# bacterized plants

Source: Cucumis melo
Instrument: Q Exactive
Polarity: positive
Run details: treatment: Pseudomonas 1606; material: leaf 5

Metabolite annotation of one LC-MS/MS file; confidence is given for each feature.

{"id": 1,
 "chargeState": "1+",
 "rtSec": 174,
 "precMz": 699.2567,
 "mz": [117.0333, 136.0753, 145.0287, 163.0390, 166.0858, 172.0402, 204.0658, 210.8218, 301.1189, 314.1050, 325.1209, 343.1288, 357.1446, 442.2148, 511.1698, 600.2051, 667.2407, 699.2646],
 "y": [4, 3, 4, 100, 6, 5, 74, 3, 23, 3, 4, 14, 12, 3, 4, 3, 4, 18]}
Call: Unknown.

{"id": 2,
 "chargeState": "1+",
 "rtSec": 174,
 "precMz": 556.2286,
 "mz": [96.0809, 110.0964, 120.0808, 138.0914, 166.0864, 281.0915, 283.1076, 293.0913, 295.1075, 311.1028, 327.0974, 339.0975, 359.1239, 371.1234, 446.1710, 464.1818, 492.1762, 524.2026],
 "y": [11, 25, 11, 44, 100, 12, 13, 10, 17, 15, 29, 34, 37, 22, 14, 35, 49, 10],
 "annotation": ["C6H10N+", "C7H12N+", "C8H10N+", "C8H12NO+", "C9H12NO2+", "C16H13N2O3+", "C16H15N2O3+", "C17H13N2O3+", "C17H15N2O3+", "C17H15N2O4+", "C17H15N2O5+", "C18H15N2O5+", "C18H19N2O6+ (loss of C10H15NO3)", "C19H19N2O6+ (loss of C9H15NO3)", "C25H24N3O5+ (loss of C3H10O4)", "C25H26N3O6+ (loss of C3H8O3)", "C26H26N3O7+ (loss of C2H8O2)", "C27H30N3O8+ (loss of CH4O)"]}
Call: Ion C28H34N3O9+, likely [M+H]+ of C28H33N3O9; structure open. Likely class: Tetrapyrroles and derivatives. Confidence 0.96.

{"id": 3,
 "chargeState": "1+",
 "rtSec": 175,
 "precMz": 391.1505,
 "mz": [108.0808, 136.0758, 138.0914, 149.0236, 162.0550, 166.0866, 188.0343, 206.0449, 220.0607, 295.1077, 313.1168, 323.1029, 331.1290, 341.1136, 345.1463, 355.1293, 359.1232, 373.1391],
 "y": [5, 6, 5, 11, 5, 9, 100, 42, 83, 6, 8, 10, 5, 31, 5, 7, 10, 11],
 "annotation": ["C7H10N+", "C8H10NO+", "C8H12NO+", "C8H5O3+", "C9H8NO2+", "C9H12NO2+", "C10H6NO3+", "C10H8NO4+ (loss of C9H15NO3)", "C11H10NO4+ (loss of C8H13NO3)", "C17H15N2O3+ (loss of C2H8O4)", "", "C18H15N2O4+ (loss of CH8O3)", "C17H19N2O5+ (loss of C2H4O2)", "C18H17N2O5+ (loss of CH6O2)", "", "C19H19N2O5+ (loss of 2 H2O)", "C18H19N2O6+ (loss of CH4O)", "C19H21N2O6+ (loss of H2O)"]}
Call: Ion C19H23N2O7+, likely [M+H]+ of C19H22N2O7; structure open. Confidence 0.85.

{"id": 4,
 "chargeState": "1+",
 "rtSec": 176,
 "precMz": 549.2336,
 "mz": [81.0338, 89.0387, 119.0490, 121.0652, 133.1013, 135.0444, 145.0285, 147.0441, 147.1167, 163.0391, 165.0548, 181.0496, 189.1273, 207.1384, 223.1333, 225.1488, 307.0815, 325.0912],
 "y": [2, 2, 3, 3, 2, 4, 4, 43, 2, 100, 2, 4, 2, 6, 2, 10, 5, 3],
 "annotation": ["", "", "", "", "", "", "C9H5O2+", "C9H7O2+", "", "C9H7O3+", "", "C9H9O4+", "", "C13H19O2+", "", "C13H21O3+", "C15H15O7+", ""]}
Call: Ion C28H37O11+, likely [M+H]+ of C28H36O11; structure open. Confidence 0.96.
Possible structures for C28H36O11 [M+H]+ (probability): CC1=CC(=O)CC(C)(C)C1(O)C=CC(C)OC1OC(COC(=O)C=Cc2ccc(O)c(O)c2)C(O)C(O)C1O 0.30; CC(=O)C=CC1=C(C)C(O)C(OC2OC(COC(=O)C=Cc3ccc(O)c(O)c3)C(O)C(O)C2O)CC1(C)C 0.27; other 0.43

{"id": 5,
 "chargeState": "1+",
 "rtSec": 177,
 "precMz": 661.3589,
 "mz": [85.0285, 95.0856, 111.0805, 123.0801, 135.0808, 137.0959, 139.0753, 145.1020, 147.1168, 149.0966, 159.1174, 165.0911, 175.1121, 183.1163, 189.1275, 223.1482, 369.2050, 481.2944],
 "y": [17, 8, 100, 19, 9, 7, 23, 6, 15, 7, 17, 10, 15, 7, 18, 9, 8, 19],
 "annotation": ["C4H5O2+", "C7H11+", "C7H11O+", "C8H11O+", "C9H11O+", "C9H13O+", "C8H11O2+", "C11H13+", "C11H15+", "C10H13O+", "C12H15+", "C10H13O2+", "C12H15O+", "C14H15+", "C13H17O+", "C17H19+", "C23H29O4+", "C30H41O5+ (loss of C6H12O6)"]}
Call: Ion formula C36H53O11+; adduct and structure open. Likely class: Steroids and steroid derivatives. Confidence 1.00.

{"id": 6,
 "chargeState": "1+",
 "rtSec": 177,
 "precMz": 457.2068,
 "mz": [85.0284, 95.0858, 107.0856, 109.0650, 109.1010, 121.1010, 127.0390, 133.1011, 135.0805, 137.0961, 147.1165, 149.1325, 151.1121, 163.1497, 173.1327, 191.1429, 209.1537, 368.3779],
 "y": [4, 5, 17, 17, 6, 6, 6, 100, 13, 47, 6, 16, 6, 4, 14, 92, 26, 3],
 "annotation": ["C4H5O2+", "C7H11+", "C8H11+", "C7H9O+", "C8H13+", "C9H13+", "C6H7O3+", "C10H13+", "C9H11O+", "C9H13O+", "C11H15+", "C11H17+", "C10H15O+", "", "C13H17+", "C13H19O+", "C13H21O2+", ""]}
Call: Ion C22H33O10+, likely [M+H]+ of C22H32O10; structure open. Confidence 0.97.
Possible structures for C22H32O10 [M+H]+ (probability): CC1=CC(=O)CC(C)(C)C1C=CC(C)OC1OC(COC(=O)CC(=O)O)C(O)C(O)C1O (in silico) 0.19; other 0.81

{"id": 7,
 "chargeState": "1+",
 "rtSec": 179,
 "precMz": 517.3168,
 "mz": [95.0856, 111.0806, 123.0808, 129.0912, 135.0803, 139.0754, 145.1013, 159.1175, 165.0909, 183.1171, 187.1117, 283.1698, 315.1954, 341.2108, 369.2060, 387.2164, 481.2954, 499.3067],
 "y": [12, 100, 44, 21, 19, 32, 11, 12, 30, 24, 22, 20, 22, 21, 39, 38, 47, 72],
 "annotation": ["C7H11+", "C7H11O+", "C8H11O+", "C7H13O2+", "C9H11O+", "C8H11O2+", "C11H13+", "C12H15+", "C10H13O2+", "C14H15+", "C13H15O+", "C19H23O2+", "C20H27O3+", "C22H29O3+ (loss of C8H16O4)", "C23H29O4+ (loss of C7H16O3)", "C23H31O5+ (loss of C7H14O2)", "C30H41O5+ (loss of 2 H2O)", "C30H43O6+ (loss of H2O)"]}
Call: Ion formula C30H45O7+; adduct and structure open. Confidence 1.00.

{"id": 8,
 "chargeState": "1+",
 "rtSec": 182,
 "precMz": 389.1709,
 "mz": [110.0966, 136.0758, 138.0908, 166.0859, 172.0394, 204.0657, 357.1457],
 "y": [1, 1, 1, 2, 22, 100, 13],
 "annotation": ["", "", "", "", "C10H6NO2+", "C11H10NO3+ (loss of C9H15NO3)", "C19H21N2O5+ (loss of CH4O)"]}
Call: Ion C20H25N2O6+, likely [M+H]+ of C20H24N2O6; structure open. Confidence 0.74.

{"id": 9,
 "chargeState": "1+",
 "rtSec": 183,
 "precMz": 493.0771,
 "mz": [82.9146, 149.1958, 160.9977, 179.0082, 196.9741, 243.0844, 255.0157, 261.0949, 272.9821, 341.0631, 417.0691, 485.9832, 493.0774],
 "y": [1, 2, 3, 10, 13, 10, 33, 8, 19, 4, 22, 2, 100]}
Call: Unassigned.

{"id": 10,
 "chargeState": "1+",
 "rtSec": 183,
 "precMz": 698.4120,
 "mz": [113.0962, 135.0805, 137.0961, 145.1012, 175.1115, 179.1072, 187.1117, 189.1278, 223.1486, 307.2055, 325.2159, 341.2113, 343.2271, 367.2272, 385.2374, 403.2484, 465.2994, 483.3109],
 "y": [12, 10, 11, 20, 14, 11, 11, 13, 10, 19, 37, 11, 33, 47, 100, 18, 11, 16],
 "annotation": ["C7H13O+", "C9H11O+", "C9H13O+", "C11H13+", "C12H15O+", "C11H15O2+", "C13H15O+", "C13H17O+", "C17H19+", "C22H27O+", "C22H29O2+", "C22H29O3+", "C22H31O3+", "C24H31O3+", "C24H33O4+", "C24H35O5+", "", ""]}
Call: Ion C36H60NO12+, likely [M+NH4]+ of C36H56O12; structure open. Likely class: Steroids and steroid derivatives. Confidence 1.00.
Possible structures for C36H56O12 [M+NH4]+ (probability): CC(C)(O)C=CC(O)C(C)(O)C1C(O)CC2(C)C3CC=C4C(CC(OC5OC(CO)C(O)C(O)C5O)C(=O)C4(C)C)C3(C)C(=O)CC12C (in silico) 0.11; CC1(C)C(=O)C(OC2OC(CO)C(O)C(O)C2O)CC2C1=CCC1C2(C)C(=O)CC2(C)C(C3(C)OC(C(C)(C)O)CC3O)C(O)CC12C 0.06; CC(=CC1CC(C)(O)C2C(CC3(C)C4C(O)C=C5C(CC(OC6OC(CO)C(O)C(O)C6O)C(O)C5(C)C)C4(C)C(=O)CC23C)O1)CO 0.04; other 0.79

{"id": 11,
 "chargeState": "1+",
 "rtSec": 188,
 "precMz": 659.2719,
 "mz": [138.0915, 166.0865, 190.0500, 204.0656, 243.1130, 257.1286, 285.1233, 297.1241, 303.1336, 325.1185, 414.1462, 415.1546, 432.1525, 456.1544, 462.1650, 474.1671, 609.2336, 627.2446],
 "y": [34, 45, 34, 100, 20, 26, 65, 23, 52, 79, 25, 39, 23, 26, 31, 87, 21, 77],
 "annotation": ["C8H12NO+", "C9H12NO2+", "C10H8NO3+", "C11H10NO3+", "C14H15N2O2+", "", "C16H17N2O3+", "C17H17N2O3+", "C16H19N2O4+", "C18H17N2O4+", "", "C26H23O5+", "", "C26H22N3O5+", "C25H24N3O6+ (loss of C10H15NO3)", "C26H24N3O6+ (loss of C9H15NO3)", "C34H33N4O7+ (loss of CH6O2)", "C34H35N4O8+ (loss of CH4O)"]}
Call: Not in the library, but it fragments like Ep-PxB-6 (C=CC1=C(C)C(=Cc2[nH]c(C3c4[nH]c(Cc5[nH]c(C=O)c(C)c5CCO)c(C)c4C(=O)C3C(=O)OC)c(CCC(=O)O)c2C)NC1=O) offset by +15.9949 = +O. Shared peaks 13, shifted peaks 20. That gives C35H38N4O9 ([M+H]+). Probably an extra oxygen (hydroxylated or oxidized form); the site is not known. Treat the relationship as a lead only.

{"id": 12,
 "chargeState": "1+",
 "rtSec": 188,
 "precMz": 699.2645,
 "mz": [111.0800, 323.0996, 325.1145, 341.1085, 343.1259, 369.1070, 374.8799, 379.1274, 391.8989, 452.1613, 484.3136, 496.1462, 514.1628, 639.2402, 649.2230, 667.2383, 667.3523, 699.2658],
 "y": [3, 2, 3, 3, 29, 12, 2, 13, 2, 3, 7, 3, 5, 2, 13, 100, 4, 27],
 "annotation": ["", "", "", "", "", "", "", "C19H20N2NaO5+", "", "", "", "", "", "", "", "C34H36N4NaO9+ (loss of CH4O)", "", "precursor"]}
Call: Ion C35H40N4NaO10+, likely [M+Na]+ of C35H40N4O10; structure open. Likely class: Tetrapyrroles and derivatives. Confidence 0.98.
Possible structures for C35H40N4O10 [M+Na]+ (probability): Ep-PxB-3, COC(=O)C1C(=O)c2c([nH]c(Cc3[nH]c(C=O)c(C)c3CCO)c2C)C1c1[nH]c(C=C2NC(=O)C(C(O)CO)=C2C)c(C)c1CCC(=O)O (in silico) 0.21; other 0.79

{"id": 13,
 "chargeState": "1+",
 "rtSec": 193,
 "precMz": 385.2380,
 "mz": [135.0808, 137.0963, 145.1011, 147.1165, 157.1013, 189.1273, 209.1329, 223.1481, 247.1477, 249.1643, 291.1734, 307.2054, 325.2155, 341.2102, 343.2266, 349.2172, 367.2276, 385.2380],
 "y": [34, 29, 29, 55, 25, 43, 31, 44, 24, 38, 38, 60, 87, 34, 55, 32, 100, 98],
 "annotation": ["C9H11O+", "C9H13O+", "C11H13+", "C11H15+", "C12H13+", "C13H17O+ (loss of C11H16O3)", "C16H17+ (loss of C8H16O4)", "C17H19+ (loss of C7H14O4)", "", "C19H21+ (loss of C5H12O4)", "C21H23O+ (loss of C3H10O3)", "C22H27O+ (loss of C2H6O3)", "C22H29O2+ (loss of C2H4O2)", "C22H29O3+ (loss of C2H4O)", "C22H31O3+ (loss of C2H2O)", "C24H29O2+ (loss of 2 H2O)", "C24H31O3+ (loss of H2O)", "precursor"]}
Call: Ion formula C24H33O4+; adduct and structure open. Likely class: Steroids and steroid derivatives. Confidence 1.00.

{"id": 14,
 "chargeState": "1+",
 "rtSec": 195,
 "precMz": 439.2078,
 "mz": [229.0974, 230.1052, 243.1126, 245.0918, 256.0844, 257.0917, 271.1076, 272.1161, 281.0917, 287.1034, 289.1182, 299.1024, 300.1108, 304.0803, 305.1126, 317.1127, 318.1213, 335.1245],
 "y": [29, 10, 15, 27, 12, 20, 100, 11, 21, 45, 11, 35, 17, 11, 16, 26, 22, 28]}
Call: No confident match or formula.

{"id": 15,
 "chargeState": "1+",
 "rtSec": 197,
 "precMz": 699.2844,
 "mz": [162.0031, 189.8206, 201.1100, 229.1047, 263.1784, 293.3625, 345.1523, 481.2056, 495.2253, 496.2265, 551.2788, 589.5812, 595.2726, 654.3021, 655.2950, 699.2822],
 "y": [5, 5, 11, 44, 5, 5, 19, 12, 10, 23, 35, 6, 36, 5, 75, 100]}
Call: Unassigned.

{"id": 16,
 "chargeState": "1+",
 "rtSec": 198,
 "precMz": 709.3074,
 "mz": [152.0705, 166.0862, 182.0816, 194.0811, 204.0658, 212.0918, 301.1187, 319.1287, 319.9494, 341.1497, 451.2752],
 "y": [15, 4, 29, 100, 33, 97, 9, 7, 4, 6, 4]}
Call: No annotation.

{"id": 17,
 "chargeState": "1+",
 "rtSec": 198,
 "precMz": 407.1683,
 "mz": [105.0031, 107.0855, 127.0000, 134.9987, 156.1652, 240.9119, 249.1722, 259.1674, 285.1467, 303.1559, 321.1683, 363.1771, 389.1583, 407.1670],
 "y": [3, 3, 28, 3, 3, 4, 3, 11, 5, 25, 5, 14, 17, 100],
 "annotation": ["", "C8H11+", "C3H4NaO4+", "", "", "", "", "C15H24NaO2+ (loss of C4H4O6)", "C16H22NaO3+ (loss of C3H6O5)", "C16H24NaO4+ (loss of C3H4O4)", "C16H26NaO5+ (loss of C3H2O3)", "C18H28NaO6+ (loss of CO2)", "C19H26NaO7+ (loss of H2O)", "precursor"]}
Call: Ion C19H28NaO8+, likely [M+Na]+ of C19H28O8; structure open. Confidence 0.99.

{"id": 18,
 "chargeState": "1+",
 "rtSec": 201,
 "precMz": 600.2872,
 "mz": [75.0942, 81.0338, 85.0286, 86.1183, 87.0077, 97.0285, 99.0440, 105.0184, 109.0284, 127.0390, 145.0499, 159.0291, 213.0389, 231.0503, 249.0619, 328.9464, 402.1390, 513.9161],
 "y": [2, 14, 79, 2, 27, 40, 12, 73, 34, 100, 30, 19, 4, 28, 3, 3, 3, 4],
 "annotation": ["", "C5H5O+", "C4H5O2+", "", "C3H3O3+", "C5H5O2+", "C5H7O2+", "C3H5O4+", "C6H5O2+", "C6H7O3+", "C6H9O4+", "C6H7O5+", "", "C9H11O7+", "", "", "", ""]}
Call: Ion C25H46NO15+, likely [M+NH4]+ of C25H42O15; structure open. Confidence 0.99.

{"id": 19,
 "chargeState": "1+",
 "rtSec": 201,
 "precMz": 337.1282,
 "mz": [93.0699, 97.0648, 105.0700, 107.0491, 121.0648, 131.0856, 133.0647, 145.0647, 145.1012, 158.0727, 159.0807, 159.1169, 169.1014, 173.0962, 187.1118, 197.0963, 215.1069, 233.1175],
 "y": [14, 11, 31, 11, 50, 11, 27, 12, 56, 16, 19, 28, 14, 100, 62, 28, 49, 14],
 "annotation": ["C7H9+", "C6H9O+", "C8H9+", "C7H7O+", "C8H9O+", "C10H11+", "C9H9O+", "C10H9O+ (loss of C7H12O6)", "C11H13+ (loss of C6H8O7)", "", "C11H11O+ (loss of C6H10O6)", "C12H15+ (loss of C5H6O7)", "C13H13+ (loss of C4H8O7)", "C12H13O+ (loss of C5H8O6)", "C13H15O+ (loss of C4H6O6)", "C14H13O+ (loss of C3H8O6)", "C14H15O2+ (loss of C3H6O5)", ""]}
Call: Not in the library, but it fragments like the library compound (C=C(C)C(=O)OC1CC(C)(O)C(=O)CC(O)C(C)=CC2OC(=O)C(=C)C21) offset by -28.0313 = -C2H4. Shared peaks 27, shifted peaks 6. Formula C17H20O7, [M+H]+. The formula is firmer than the structure.

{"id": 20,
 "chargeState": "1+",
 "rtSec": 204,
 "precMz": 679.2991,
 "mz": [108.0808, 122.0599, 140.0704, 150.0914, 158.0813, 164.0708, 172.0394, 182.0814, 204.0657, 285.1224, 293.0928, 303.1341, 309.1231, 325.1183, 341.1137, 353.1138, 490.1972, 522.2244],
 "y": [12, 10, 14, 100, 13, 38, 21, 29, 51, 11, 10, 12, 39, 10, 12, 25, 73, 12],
 "annotation": ["C7H10N+", "C7H8NO+", "C7H10NO2+", "C9H12NO+", "C7H12NO3+", "C9H10NO2+", "C10H6NO2+", "C9H12NO3+", "C11H10NO3+", "C16H17N2O3+", "C17H13N2O3+", "C16H19N2O4+", "C18H17N2O3+", "C18H17N2O4+", "C18H17N2O5+", "C19H17N2O5+", "C27H28N3O6+ (loss of C8H15NO4)", "C28H32N3O7+ (loss of C7H11NO3)"]}
Call: Ion C35H43N4O10+, likely [M+H]+ of C35H42N4O10; structure open. Likely class: Tetrapyrroles and derivatives. Confidence 0.93.
Possible structures for C35H42N4O10 [M+H]+ (probability): Hv-NCC-1, COC(=O)C1C(=O)c2c([nH]c(Cc3[nH]c(C=O)c(C)c3CCO)c2C)C1c1[nH]c(CC2NC(=O)C(C(O)CO)=C2C)c(C)c1CCC(=O)O 0.20; other 0.80
